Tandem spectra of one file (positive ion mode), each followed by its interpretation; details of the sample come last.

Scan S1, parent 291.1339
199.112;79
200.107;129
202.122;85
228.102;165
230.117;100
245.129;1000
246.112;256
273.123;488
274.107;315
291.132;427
Ion formula C15H19N2O4+; adduct and structure open. Confidence 0.99. Elutes at 3.3 min.
Peak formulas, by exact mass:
  199.112 = C14H15O+ (loss of CH4N2O3)
  200.107 = C13H14NO+ (loss of C2H5NO3)
  228.102 = C14H14NO2+ (loss of CH5NO2)
  245.129 = C14H17N2O2+ (loss of CH2O2)
  246.112 = C14H16NO3+ (loss of CH3NO)
  273.123 = C15H17N2O3+ (loss of H2O)
  274.107 = C15H16NO4+ (loss of NH3)
  291.132 = C15H19N2O4+ precursor

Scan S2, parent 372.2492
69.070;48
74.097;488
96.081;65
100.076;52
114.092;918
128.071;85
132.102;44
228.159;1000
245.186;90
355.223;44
Likely formula C18H33N3O5 ([M+H]+, ion C18H34N3O5+). Confidence 0.75. Elutes at 3.3 min.
Peak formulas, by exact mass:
  69.070 = C5H9+
  74.097 = C4H12N+
  96.081 = C6H10N+
  100.076 = C5H10NO+
  114.092 = C6H12NO+
  128.071 = C6H10NO2+
  132.102 = C6H14NO2+
  228.159 = C12H22NO3+ (loss of C6H12N2O2)
  245.186 = C12H25N2O3+ (loss of C6H9NO2)
  355.223 = C18H31N2O5+ (loss of NH3)

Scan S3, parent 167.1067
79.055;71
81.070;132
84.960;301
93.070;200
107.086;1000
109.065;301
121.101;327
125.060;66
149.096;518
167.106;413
Ion formula C10H15O2+; adduct and structure open. Confidence 1.00. Elutes at 3.7 min.
Peak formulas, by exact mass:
  79.055 = C6H7+ (loss of C4H8O2)
  81.070 = C6H9+ (loss of C4H6O2)
  93.070 = C7H9+ (loss of C3H6O2)
  107.086 = C8H11+ (loss of C2H4O2)
  109.065 = C7H9O+ (loss of C3H6O)
  121.101 = C9H13+ (loss of CH2O2)
  125.060 = C7H9O2+ (loss of C3H6)
  149.096 = C10H13O+ (loss of H2O)
  167.106 = C10H15O2+ precursor

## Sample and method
Source given for the study: environmental samples
Mass spectrometer: Q Exactive
Setting: shipboard incubation experiment
Method: LC-MS/MS positive mode, Q Exactive
Material: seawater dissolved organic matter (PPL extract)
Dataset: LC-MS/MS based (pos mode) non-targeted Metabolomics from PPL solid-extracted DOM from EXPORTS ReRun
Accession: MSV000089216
